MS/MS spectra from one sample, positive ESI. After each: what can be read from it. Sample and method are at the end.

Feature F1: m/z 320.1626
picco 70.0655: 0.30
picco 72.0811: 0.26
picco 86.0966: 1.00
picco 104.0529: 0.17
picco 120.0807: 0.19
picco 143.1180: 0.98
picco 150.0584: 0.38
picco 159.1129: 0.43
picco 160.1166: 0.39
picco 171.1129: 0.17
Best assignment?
Fragments: 159.1129 C7H15N2O2+, 143.1180 C7H15N2O+, 86.0966 C5H12N+. Likely formula C13H25N3O4S ([M+H]+, ion C13H26N3O4S+). Confidence 0.98. Observed at 1.7 min.
Possible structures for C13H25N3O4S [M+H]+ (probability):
- Gly-Ile-Met, CCC(C)C(NC(=O)CN)C(=O)NC(CCSC)C(=O)O (0.18)
- something else (0.82)

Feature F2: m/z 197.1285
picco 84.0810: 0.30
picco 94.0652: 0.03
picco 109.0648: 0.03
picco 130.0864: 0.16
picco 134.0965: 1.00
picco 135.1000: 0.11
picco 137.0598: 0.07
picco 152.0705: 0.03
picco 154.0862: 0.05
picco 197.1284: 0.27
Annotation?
Main product ions: 134.0965 C9H12N+, 84.0810 C5H10N+. Ion formula C10H17N2O2+; adduct and structure open. Likely class: Carboxylic acids and derivatives. Confidence 0.99. Observed at 1.4 min.

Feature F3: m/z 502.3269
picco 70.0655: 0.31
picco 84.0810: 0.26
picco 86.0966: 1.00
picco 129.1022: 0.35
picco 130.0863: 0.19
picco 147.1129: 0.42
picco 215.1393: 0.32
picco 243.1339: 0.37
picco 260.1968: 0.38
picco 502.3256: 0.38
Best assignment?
Fragment formulas: 260.1968 C12H26N3O3+, 243.1339 C11H19N2O4+, 215.1393 C10H19N2O3+, 147.1129 C6H15N2O2+, 129.1022 C6H13N2O+, 86.0966 C5H12N+. Likely formula C23H43N5O7 ([M+H]+, ion C23H44N5O7+). Likely class: Polypeptides. Confidence 0.98. Observed at 1.5 min.

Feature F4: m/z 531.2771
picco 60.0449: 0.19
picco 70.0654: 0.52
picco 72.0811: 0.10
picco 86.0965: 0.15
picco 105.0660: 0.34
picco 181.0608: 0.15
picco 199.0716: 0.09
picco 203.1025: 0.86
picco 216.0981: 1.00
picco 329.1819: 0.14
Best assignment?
Assigned ions: 216.0981 C8H14N3O4+, 203.1025 C8H15N2O4+, 70.0654 C4H8N+. Likely formula C22H38N6O9 ([M+H]+, ion C22H39N6O9+). Likely class: Polypeptides. Confidence 0.96. Observed at 1.3 min.

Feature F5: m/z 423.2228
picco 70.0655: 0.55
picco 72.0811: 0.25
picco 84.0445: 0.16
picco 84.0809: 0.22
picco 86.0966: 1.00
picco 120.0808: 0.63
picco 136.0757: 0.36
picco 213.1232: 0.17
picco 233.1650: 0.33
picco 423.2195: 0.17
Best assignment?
Likely formula C20H30N4O6 ([M+H]+, ion C20H31N4O6+). Likely class: Polypeptides. Confidence 0.90. Observed at 1.6 min.

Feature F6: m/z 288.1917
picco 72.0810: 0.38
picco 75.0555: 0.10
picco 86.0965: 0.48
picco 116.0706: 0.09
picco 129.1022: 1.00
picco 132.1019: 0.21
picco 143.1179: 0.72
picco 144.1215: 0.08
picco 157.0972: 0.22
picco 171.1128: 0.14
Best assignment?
Assigned ions: 157.0972 C7H13N2O2+, 143.1179 C7H15N2O+, 132.1019 C6H14NO2+, 129.1022 C6H13N2O+, 86.0965 C5H12N+, 72.0810 C4H10N+. Likely formula C13H25N3O4 ([M+H]+, ion C13H26N3O4+). Likely class: Carboxylic acids and derivatives. Confidence 0.96. Observed at 1.6 min.
Possible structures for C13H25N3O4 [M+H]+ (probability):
- Gly-Val-Leu, CC(C)CC(NC(=O)C(NC(=O)CN)C(C)C)C(=O)O (0.32)
- Gly-Val-Ile, CCC(C)C(NC(=O)C(NC(=O)CN)C(C)C)C(=O)O (0.07)
- something else (0.61)

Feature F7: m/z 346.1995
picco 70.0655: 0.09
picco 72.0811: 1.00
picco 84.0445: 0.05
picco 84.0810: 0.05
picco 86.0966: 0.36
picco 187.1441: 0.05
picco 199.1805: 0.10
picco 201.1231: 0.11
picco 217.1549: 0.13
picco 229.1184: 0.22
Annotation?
Fragment formulas: 229.1184 C10H17N2O4+, 217.1549 C10H21N2O3+, 86.0966 C5H12N+, 72.0811 C4H10N+. Likely formula C15H27N3O6 ([M+H]+, ion C15H28N3O6+). Confidence 0.97. Observed at 1.3 min.

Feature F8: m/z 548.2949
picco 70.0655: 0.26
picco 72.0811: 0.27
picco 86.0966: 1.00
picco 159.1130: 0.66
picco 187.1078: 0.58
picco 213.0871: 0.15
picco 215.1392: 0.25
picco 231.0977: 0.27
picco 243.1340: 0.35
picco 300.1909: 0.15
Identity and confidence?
Likely formula C23H41N5O10 ([M+H]+, ion C23H42N5O10+). Likely class: Carboxylic acids and derivatives. Confidence 0.93. Observed at 1.8 min.
Possible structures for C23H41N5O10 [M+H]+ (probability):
- CC(C)CC(NC(=O)C(NC(=O)C(N)CO)C(C)C)C(=O)NC(CCC(=O)O)C(=O)NC(C(=O)O)C(C)O (in silico) (0.14)
- something else (0.86)

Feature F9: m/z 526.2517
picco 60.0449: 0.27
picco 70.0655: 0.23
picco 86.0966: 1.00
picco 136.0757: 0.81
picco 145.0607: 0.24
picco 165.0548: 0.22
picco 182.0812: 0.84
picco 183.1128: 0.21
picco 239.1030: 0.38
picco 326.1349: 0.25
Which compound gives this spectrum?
Fragments: 326.1349 C14H20N3O6+, 239.1030 C11H15N2O4+, 182.0812 C9H12NO3+, 136.0757 C8H10NO+, 86.0966 C5H12N+, 60.0449 C2H6NO+. Likely formula C23H35N5O9 ([M+H]+, ion C23H36N5O9+). Likely class: Polypeptides. Confidence 0.94. Observed at 1.4 min.
Possible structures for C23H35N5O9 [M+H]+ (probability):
- CC(C)CC(N)C(=O)NC(CO)C(=O)NC(CO)C(=O)NCC(=O)NC(Cc1ccc(O)cc1)C(=O)O (in silico) (0.21)
- something else (0.79)

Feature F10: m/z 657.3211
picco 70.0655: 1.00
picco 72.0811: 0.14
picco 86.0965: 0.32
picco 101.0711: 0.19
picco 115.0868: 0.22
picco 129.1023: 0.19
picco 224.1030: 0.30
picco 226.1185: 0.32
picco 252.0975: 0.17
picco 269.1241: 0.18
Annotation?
Main product ions: 226.1185 C10H16N3O3+, 224.1030 C10H14N3O3+, 86.0965 C5H12N+, 70.0655 C4H8N+. Likely formula C27H44N8O11 ([M+H]+, ion C27H45N8O11+). Likely class: Polypeptides. Confidence 0.93. Observed at 1.7 min.

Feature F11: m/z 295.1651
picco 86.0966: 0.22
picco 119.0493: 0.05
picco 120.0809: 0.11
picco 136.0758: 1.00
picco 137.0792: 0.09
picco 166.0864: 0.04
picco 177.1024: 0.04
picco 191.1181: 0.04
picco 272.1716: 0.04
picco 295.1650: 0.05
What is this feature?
Main product ions: 136.0758 C8H10NO+, 120.0809 C8H10N+, 86.0966 C5H12N+. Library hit: H-Tyr-Leu-OH; C15H22N2O4; [M+H]+; CC(C)CC(NC(=O)C(N)Cc1ccc(O)cc1)C(=O)O. Regioisomers cannot be ruled out by MS2. Class: Organic acids and derivatives > Carboxylic acids and derivatives. Observed at 1.4 min.

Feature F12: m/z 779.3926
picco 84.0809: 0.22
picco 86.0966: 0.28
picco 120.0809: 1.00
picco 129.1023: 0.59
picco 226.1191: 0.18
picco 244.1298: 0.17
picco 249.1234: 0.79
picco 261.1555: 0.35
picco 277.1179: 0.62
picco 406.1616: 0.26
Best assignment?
Main product ions: 277.1179 C14H17N2O4+, 249.1234 C13H17N2O3+, 129.1023 C6H13N2O+, 120.0809 C8H10N+. Ion formula C35H55N8O12+; adduct and structure open. Likely class: Carboxylic acids and derivatives. Confidence 0.97. Observed at 1.6 min.

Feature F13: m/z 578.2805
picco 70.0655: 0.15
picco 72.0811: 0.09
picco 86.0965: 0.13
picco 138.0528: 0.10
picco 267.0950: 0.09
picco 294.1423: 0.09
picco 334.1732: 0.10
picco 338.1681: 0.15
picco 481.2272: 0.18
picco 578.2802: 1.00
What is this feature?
Fragment formulas: 138.0528 C5H9NNaO2+, 86.0965 C5H12N+, 70.0655 C4H8N+. Likely formula C25H41N5O9 ([M+Na]+, ion C25H41N5NaO9+). Confidence 0.91. Observed at 1.8 min.

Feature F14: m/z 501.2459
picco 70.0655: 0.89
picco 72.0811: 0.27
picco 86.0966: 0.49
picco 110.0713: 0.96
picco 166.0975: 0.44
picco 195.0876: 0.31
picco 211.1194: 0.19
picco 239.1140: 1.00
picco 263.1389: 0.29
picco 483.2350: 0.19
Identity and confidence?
Peaks explained: 239.1140 C10H15N4O3+, 110.0713 C5H8N3+, 86.0966 C5H12N+, 70.0655 C4H8N+. Likely formula C24H32N6O6 ([M+H]+, ion C24H33N6O6+). Likely class: Polypeptides. Confidence 0.99. Observed at 1.6 min.
Possible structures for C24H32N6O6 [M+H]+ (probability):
- CC(O)C(NC(=O)C(N)Cc1cnc[nH]1)C(=O)N1CCCC1C(=O)NC(Cc1ccccc1)C(=O)O (in silico) (0.21)
- something else (0.79)

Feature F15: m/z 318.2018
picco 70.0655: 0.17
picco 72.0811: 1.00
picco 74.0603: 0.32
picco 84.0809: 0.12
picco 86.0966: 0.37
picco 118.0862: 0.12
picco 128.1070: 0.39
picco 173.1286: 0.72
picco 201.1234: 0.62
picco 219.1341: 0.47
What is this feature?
Peaks explained: 201.1234 C9H17N2O3+, 173.1286 C8H17N2O2+, 72.0811 C4H10N+. Likely formula C14H27N3O5 ([M+H]+, ion C14H28N3O5+). Confidence 0.99. Observed at 1.4 min.
Possible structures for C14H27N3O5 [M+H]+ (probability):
- Val-Thr-Val, CC(C)C(N)C(=O)NC(C(=O)NC(C(=O)O)C(C)C)C(C)O (0.49)
- something else (0.51)

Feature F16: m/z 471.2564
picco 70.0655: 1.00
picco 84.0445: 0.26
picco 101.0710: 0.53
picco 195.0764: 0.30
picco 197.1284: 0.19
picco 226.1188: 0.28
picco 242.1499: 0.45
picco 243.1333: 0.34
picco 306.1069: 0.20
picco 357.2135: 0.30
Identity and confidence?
Main product ions: 101.0710 C4H9N2O+, 70.0655 C4H8N+. Likely formula C20H34N6O7 ([M+H]+, ion C20H35N6O7+). Confidence 1.00. Observed at 1.7 min.
Possible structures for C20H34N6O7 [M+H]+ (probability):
- CC(C)CC(NC(=O)C(CCC(N)=O)NC(=O)C1CCCN1C(=O)C(N)CC(N)=O)C(=O)O (in silico) (0.09)
- CCC(C)C(NC(=O)C(CCC(N)=O)NC(=O)C1CCCN1C(=O)C(N)CC(N)=O)C(=O)O (in silico) (0.04)
- something else (0.87)

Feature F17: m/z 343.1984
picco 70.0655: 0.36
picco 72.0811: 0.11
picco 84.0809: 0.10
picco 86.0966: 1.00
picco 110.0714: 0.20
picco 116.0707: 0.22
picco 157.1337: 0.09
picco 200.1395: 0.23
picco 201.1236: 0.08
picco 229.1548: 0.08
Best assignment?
Main product ions: 86.0966 C5H12N+, 70.0655 C4H8N+. Likely formula C15H26N4O5 ([M+H]+, ion C15H27N4O5+). Likely class: Carboxylic acids and derivatives. Confidence 0.96. Observed at 1.6 min.
Possible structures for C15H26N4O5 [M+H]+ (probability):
- Asn-Ile-Pro, CCC(C)C(NC(=O)C(N)CC(N)=O)C(=O)N1CCCC1C(=O)O (0.11)
- Asn-Leu-Pro, CC(C)CC(NC(=O)C(N)CC(N)=O)C(=O)N1CCCC1C(=O)O (0.06)
- something else (0.83)

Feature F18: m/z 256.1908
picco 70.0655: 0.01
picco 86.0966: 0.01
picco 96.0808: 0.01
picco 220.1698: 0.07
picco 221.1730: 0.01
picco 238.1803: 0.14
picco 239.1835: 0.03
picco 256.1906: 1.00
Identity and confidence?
Fragment formulas: 238.1803 C14H24NO2+, 220.1698 C14H22NO+, 96.0808 C6H10N+, 70.0655 C4H8N+. Likely formula C14H25NO3 ([M+H]+, ion C14H26NO3+). Confidence 0.89. Observed at 1.8 min.

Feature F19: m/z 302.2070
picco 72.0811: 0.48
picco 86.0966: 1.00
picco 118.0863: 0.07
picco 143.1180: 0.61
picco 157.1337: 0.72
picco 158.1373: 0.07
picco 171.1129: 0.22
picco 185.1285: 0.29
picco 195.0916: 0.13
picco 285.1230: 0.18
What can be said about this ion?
Main product ions: 157.1337 C8H17N2O+, 143.1180 C7H15N2O+, 86.0966 C5H12N+, 72.0811 C4H10N+. Likely formula C14H27N3O4 ([M+H]+, ion C14H28N3O4+). Confidence 1.00. Observed at 1.8 min.

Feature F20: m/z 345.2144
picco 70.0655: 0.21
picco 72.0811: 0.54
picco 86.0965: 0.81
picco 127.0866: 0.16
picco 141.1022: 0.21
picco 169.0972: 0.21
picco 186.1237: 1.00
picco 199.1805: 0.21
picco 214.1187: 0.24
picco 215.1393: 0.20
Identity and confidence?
Likely formula C15H28N4O5 ([M+H]+, ion C15H29N4O5+). Confidence 0.98. Observed at 1.7 min.

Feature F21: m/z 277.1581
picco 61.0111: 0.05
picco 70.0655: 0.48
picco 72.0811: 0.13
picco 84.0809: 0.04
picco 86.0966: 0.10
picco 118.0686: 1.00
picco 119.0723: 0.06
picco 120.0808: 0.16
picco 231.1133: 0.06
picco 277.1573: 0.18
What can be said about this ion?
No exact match. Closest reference: Met-Leu, CSCCC(N)C(=O)NC(CC(C)C)C(=O)O ([M+H]+ 263.1424), shifted by +14.0157 (+CH2). (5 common, 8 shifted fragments) Formula C12H24N2O3S, [M+H]+. Reads as one more CH2 (methylated form or homolog). The link is tentative. Observed at 1.8 min.

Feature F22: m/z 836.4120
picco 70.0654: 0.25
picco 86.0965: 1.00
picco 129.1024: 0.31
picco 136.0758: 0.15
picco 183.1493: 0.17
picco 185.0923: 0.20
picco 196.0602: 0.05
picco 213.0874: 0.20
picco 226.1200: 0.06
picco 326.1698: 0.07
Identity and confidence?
Peaks explained: 129.1024 C6H13N2O+, 86.0965 C5H12N+, 70.0654 C4H8N+. Likely formula C37H57N9O13 ([M+H]+, ion C37H58N9O13+). Likely class: Polypeptides. Confidence 0.90. Observed at 1.4 min.
Possible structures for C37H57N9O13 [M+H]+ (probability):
- CCC(C)C(NC(=O)C1CCCN1C(=O)C(N)CC(=O)O)C(=O)NC(Cc1ccc(O)cc1)C(=O)NC(CO)C(=O)NC(CC(N)=O)C(=O)NC(CCCCN)C(=O)O (in silico) (0.10)
- something else (0.90)

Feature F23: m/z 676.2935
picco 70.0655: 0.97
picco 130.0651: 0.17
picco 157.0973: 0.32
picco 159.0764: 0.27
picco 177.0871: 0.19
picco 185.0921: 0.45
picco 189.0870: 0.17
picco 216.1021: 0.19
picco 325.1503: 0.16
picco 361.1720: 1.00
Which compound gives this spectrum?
Fragment formulas: 185.0921 C8H13N2O3+, 70.0655 C4H8N+. Likely formula C30H41N7O11 ([M+H]+, ion C30H42N7O11+). Likely class: Polypeptides. Confidence 0.92. Observed at 1.8 min.

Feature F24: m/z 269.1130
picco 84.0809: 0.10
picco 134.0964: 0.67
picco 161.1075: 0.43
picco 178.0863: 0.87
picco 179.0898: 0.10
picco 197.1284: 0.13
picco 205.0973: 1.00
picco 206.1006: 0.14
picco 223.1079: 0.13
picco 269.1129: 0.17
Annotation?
Main product ions: 205.0973 C11H13N2O2+, 178.0863 C10H12NO2+. Likely formula C12H16N2O5 ([M+H]+, ion C12H17N2O5+). Likely class: Carboxylic acids and derivatives. Confidence 0.99. Observed at 1.6 min.
Possible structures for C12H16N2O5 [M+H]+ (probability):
- NC(CCCCn1c(C=O)ccc1C(=O)O)C(=O)O (in silico) (0.18)
- something else (0.82)

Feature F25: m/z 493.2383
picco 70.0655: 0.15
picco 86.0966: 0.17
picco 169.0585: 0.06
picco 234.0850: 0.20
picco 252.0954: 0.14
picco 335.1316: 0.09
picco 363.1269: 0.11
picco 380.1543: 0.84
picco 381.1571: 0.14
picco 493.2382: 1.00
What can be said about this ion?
Main product ions: 234.0850 C9H13N3NaO3+, 86.0966 C5H12N+, 70.0655 C4H8N+. Likely formula C20H34N6O7 ([M+Na]+, ion C20H34N6NaO7+). Confidence 0.93. Observed at 1.7 min.
Possible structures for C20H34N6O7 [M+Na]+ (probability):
- CCC(C)C(NC(=O)C(CCC(N)=O)NC(=O)C1CCCN1C(=O)C(N)CC(N)=O)C(=O)O (in silico) (0.10)
- something else (0.90)

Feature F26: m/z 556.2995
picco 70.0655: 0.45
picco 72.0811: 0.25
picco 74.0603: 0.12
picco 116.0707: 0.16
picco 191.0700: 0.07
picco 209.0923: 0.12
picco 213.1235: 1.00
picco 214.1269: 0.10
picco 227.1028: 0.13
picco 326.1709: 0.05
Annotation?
Peaks explained: 213.1235 C10H17N2O3+, 116.0707 C5H10NO2+, 72.0811 C4H10N+, 70.0655 C4H8N+. Likely formula C25H41N5O9 ([M+H]+, ion C25H42N5O9+). Likely class: Polypeptides. Confidence 0.99. Observed at 1.8 min.
Possible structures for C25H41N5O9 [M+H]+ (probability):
- CC(=O)NC(C(=O)NC(C(=O)NC(C(=O)N1CCCC1C(=O)N1CCCC1C(=O)O)C(C)C)C(C)O)C(C)O (in silico) (0.20)
- something else (0.80)

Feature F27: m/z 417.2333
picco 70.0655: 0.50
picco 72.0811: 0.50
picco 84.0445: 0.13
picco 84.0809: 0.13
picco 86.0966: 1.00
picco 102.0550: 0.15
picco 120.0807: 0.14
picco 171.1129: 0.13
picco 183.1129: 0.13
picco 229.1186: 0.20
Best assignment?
Assigned ions: 86.0966 C5H12N+, 70.0655 C4H8N+. Likely formula C18H32N4O7 ([M+H]+, ion C18H33N4O7+). Likely class: Polypeptides. Confidence 0.97. Observed at 1.6 min.

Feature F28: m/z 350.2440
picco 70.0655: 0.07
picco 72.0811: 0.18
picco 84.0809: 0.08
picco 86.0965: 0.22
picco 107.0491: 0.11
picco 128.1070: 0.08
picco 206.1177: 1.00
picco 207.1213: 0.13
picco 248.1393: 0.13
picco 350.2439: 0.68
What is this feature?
Assigned ions: 206.1177 C12H16NO2+, 86.0965 C5H12N+, 72.0811 C4H10N+. Best formula C19H31N3O3 as [M+H]+; not identified further. Observed at 1.8 min.

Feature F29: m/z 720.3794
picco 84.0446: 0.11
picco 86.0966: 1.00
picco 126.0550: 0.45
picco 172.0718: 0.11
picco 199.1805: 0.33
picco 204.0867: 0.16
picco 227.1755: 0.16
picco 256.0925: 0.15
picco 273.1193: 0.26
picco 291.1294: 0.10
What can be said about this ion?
Fragments: 256.0925 C10H14N3O5+, 227.1755 C12H23N2O2+, 204.0867 C8H14NO5+, 199.1805 C11H23N2O+, 126.0550 C6H8NO2+, 86.0966 C5H12N+. Likely formula C30H53N7O13 ([M+H]+, ion C30H54N7O13+). Likely class: Polypeptides. Confidence 0.93. Observed at 1.6 min.

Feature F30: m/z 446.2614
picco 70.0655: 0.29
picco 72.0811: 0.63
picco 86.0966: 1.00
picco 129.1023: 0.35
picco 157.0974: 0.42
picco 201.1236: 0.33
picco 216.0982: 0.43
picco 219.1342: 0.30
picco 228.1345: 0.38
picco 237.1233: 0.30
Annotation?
Likely formula C19H35N5O7 ([M+H]+, ion C19H36N5O7+). Confidence 0.95. Observed at 1.6 min.

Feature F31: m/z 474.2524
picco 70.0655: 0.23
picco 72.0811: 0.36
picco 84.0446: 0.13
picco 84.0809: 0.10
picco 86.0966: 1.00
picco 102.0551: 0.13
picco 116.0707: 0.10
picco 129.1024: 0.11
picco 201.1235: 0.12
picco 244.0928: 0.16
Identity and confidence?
Fragment formulas: 86.0966 C5H12N+, 72.0811 C4H10N+. Likely formula C20H35N5O8 ([M+H]+, ion C20H36N5O8+). Confidence 0.96. Observed at 1.9 min.

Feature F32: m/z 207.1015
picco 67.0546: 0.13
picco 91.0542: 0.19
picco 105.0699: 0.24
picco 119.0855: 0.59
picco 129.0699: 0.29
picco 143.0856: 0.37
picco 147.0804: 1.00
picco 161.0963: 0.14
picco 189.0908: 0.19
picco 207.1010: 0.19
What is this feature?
Assigned ions: 147.0804 C10H11O+, 143.0856 C11H11+, 129.0699 C10H9+, 119.0855 C9H11+. Ion formula C12H15O3+; adduct and structure open. Confidence 1.00. Observed at 1.4 min.
Possible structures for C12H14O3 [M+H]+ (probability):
- CC(=O)C=CC=CC=CC1CCC(=O)O1 (in silico) (0.06)
- 1,5,5a,6,7,8a,9,9a-octahydroazuleno[6,7-b]furan-2,8-dione, O=C1CC2CC3C(=O)CCC3CC=C2O1 (0.06)
- something else (0.88)

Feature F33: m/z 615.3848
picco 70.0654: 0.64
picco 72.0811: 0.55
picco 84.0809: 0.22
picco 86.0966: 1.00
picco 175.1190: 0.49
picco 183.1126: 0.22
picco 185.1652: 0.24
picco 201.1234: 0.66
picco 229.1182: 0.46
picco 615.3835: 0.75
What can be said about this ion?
Fragment formulas: 201.1234 C9H17N2O3+, 86.0966 C5H12N+. Likely formula C27H50N8O8 ([M+H]+, ion C27H51N8O8+). Likely class: Polypeptides. Confidence 0.99. Observed at 1.6 min.
Possible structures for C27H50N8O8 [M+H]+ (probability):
- CC(C)CC(NC(=O)C(NC(=O)C(N)CCC(=O)O)C(C)C)C(=O)NC(C(=O)NC(CCCNC(=N)N)C(=O)O)C(C)C (in silico) (0.11)
- something else (0.89)

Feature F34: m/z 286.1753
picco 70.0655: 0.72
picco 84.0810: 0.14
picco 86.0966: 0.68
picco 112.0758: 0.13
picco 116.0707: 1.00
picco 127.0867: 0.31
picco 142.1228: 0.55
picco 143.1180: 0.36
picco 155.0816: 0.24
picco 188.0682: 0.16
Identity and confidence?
Likely formula C13H23N3O4 ([M+H]+, ion C13H24N3O4+). Likely class: Carboxylic acids and derivatives. Confidence 0.91. Observed at 1.5 min.
Possible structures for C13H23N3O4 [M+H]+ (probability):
- Gly-Ile-Pro, CCC(C)C(NC(=O)CN)C(=O)N1CCCC1C(=O)O (0.46)
- Gly-Leu-Pro, CC(C)CC(NC(=O)CN)C(=O)N1CCCC1C(=O)O (0.04)
- something else (0.50)

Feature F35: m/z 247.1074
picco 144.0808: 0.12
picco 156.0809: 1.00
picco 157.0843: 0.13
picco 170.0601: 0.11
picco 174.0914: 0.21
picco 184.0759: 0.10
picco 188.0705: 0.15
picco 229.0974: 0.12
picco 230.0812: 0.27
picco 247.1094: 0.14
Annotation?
Fragment formulas: 230.0812 C13H12NO3+, 229.0974 C13H13N2O2+, 188.0705 C11H10NO2+, 174.0914 C11H12NO+, 156.0809 C11H10N+, 144.0808 C10H10N+. Likely formula C13H14N2O3 ([M+H]+, ion C13H15N2O3+). Confidence 0.95. Observed at 1.5 min.
Possible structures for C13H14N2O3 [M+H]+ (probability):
- O=C(O)C1Cc2c([nH]c3ccccc23)C(CO)N1 (0.43)
- 2-amino-5-(1H-indol-3-yl)-4-oxopentanoic acid, NC(CC(=O)Cc1c[nH]c2ccccc12)C(=O)O (0.04)
- something else (0.53)

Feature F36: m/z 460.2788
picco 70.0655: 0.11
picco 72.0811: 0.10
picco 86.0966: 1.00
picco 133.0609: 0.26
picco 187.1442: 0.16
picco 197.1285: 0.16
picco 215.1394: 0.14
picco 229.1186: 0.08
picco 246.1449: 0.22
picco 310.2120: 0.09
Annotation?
Peaks explained: 133.0609 C4H9N2O3+, 86.0966 C5H12N+. Likely formula C20H37N5O7 ([M+H]+, ion C20H38N5O7+). Confidence 0.99. Observed at 1.9 min.

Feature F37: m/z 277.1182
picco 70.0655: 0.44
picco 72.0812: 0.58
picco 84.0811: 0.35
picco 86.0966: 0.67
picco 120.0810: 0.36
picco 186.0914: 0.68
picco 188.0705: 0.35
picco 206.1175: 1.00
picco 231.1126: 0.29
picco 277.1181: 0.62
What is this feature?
Assigned ions: 206.1175 C12H16NO2+, 186.0914 C12H12NO+. Likely formula C14H16N2O4 ([M+H]+, ion C14H17N2O4+). Confidence 0.72. Observed at 1.4 min.

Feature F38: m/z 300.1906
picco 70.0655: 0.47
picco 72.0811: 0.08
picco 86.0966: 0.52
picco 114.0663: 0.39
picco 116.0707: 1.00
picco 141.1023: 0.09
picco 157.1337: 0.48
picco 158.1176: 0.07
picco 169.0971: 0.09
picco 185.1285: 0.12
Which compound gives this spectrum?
Peaks explained: 157.1337 C8H17N2O+, 116.0707 C5H10NO2+, 86.0966 C5H12N+. Likely formula C14H25N3O4 ([M+H]+, ion C14H26N3O4+). Likely class: Carboxylic acids and derivatives. Confidence 0.99. Observed at 1.4 min.
Possible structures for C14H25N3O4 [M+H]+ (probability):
- Ala-Ile-Pro, CCC(C)C(NC(=O)C(C)N)C(=O)N1CCCC1C(=O)O (0.34)
- Ala-Leu-Pro, CC(C)CC(NC(=O)C(C)N)C(=O)N1CCCC1C(=O)O (0.09)
- Leu-Ala-Pro, CC(C)CC(N)C(=O)NC(C)C(=O)N1CCCC1C(=O)O (0.04)
- something else (0.53)

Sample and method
Organism: Mus musculus
Acquired on: Q Exactive
Study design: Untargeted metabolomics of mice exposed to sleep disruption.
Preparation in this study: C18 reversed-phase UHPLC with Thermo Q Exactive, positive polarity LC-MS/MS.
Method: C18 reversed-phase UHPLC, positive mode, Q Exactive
Strain: C57BL/6N
Treatment: sleep disruption (group not specified)
Study: ONR MouseStudy
